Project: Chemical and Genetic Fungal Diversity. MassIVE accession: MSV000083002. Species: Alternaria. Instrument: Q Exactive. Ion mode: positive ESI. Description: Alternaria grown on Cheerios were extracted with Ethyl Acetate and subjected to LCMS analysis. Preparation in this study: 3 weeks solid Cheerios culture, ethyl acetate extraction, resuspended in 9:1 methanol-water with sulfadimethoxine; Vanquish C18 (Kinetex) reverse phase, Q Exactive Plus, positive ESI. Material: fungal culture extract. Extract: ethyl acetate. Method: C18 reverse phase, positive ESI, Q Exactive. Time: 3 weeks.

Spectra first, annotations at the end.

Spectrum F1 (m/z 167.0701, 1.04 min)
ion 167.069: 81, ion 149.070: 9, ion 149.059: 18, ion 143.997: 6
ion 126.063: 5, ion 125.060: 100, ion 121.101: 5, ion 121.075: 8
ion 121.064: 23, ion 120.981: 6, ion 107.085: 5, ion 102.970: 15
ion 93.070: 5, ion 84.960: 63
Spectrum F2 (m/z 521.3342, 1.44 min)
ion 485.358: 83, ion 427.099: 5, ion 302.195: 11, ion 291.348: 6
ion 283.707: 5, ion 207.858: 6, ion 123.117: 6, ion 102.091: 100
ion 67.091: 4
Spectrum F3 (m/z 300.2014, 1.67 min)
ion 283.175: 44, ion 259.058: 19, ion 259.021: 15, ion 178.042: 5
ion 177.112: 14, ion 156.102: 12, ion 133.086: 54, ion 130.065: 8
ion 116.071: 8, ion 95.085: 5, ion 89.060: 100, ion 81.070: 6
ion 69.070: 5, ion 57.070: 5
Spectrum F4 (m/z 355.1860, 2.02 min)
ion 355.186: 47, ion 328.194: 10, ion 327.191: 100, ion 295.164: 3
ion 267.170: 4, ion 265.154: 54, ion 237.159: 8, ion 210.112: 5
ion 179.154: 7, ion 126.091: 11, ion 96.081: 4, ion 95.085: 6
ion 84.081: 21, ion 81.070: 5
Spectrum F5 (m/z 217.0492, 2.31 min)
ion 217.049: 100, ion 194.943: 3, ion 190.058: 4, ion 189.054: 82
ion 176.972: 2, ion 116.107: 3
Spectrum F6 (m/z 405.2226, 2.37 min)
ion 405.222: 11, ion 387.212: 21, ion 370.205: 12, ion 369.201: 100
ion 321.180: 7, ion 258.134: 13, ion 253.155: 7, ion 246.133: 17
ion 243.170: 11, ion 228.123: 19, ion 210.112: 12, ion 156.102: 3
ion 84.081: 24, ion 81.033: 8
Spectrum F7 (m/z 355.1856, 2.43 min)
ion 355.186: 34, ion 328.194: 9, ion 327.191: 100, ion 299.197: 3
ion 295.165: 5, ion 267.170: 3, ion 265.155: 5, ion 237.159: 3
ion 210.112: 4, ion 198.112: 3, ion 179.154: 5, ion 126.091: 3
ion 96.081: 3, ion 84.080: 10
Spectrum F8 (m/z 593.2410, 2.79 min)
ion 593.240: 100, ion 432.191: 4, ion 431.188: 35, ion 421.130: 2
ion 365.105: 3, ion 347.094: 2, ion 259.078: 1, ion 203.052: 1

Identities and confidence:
F1 (167.0701): C9H11O3+; most likely C9H10O3 as [M+H]+. No structure assigned. Estimated probability 0.92.
Peaks:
m/z 167.069 C9H11O3+ (precursor)
m/z 149.059 C9H9O2+ loss of H2O
m/z 125.060 C7H9O2+ loss of C2H2O
m/z 121.064 C8H9O+ loss of CH2O2
m/z 93.070 C7H9+ loss of C2H2O3
F2 (521.3342): Composition C30H46N2NaO4+; not identified further. Class: Organooxygen compounds. This ion alone may not settle the call. Estimated probability 0.96.
Peaks:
m/z 302.195 C16H27N2NaO2+•
m/z 102.091 C5H12NO+
F3 (300.2014): Best structure, with high confidence: Hexaethylene glycol, OCCOCCOCCOCCOCCOCCO (C12H26O7, [M+NH4]+). Estimated probability 0.91.
Peaks:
m/z 283.175 C12H27O7+ loss of NH3
m/z 156.102 C8H14NO2+
m/z 133.086 C6H13O3+ (*CCOCCOCCO)
m/z 95.085 C7H11+
m/z 89.060 C4H9O2+ (*CCOCCO)
m/z 81.070 C6H9+
m/z 69.070 C5H9+
m/z 57.070 C4H9+
Possible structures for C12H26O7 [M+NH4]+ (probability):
91% Hexaethylene glycol, OCCOCCOCCOCCOCCOCCO
9% not listed
F4 (355.1860): Composition C17H27N2O6+; not identified further.
Peaks:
m/z 355.186 C17H27N2O6+ (precursor)
m/z 327.191 C16H27N2O5+ loss of CO
m/z 265.154 C14H21N2O3+ loss of C3H6O3
m/z 237.159 C13H21N2O2+
m/z 210.112 C11H16NO3+
m/z 179.154 C11H19N2+
m/z 126.091 C7H12NO+
m/z 96.081 C6H10N+
m/z 95.085 C7H11+
m/z 84.081 C5H10N+
m/z 81.070 C6H9+
F5 (217.0492): Composition C12H9O4+; not identified further. This ion alone may not settle the call. Estimated probability 0.98.
Peaks:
m/z 217.049 C12H9O4+ (precursor)
m/z 189.054 C11H9O3+ loss of CO
F6 (405.2226): C18H33N2O8+; most likely C18H32N2O8 as [M+H]+. No structure assigned. Class: Carboxylic acids and derivatives. Estimated probability 0.86.
Peaks:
m/z 405.222 C18H33N2O8+ (precursor)
m/z 387.212 C18H31N2O7+ loss of H2O
m/z 369.201 C18H29N2O6+ loss of 2 H2O
m/z 321.180 C17H25N2O4+ loss of CH8O4
m/z 258.134 C12H20NO5+
m/z 253.155 C13H21N2O3+
m/z 246.133 C11H20NO5+
m/z 243.170 C12H23N2O3+
m/z 228.123 C11H18NO4+
m/z 210.112 C11H16NO3+
m/z 84.081 C5H10N+
m/z 81.033 C5H5O+
F7 (355.1856): Composition C17H27N2O6+; not identified further.
Peaks:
m/z 355.186 C17H27N2O6+ (precursor)
m/z 327.191 C16H27N2O5+ loss of CO
m/z 295.165 C15H23N2O4+ loss of C2H4O2
m/z 265.155 C14H21N2O3+ loss of C3H6O3
m/z 210.112 C11H16NO3+
m/z 179.154 C11H19N2+
m/z 84.080 C5H10N+
F8 (593.2410): C24H42NaO15+; most likely C24H42O15 as [M+Na]+. No structure assigned. Estimated probability 0.99.
Peaks:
m/z 593.240 C24H42NaO15+ (precursor)
m/z 431.188 C18H32NaO10+
m/z 421.130 C15H26NaO12+
m/z 365.105 C12H22NaO11+
m/z 347.094 C12H20NaO10+
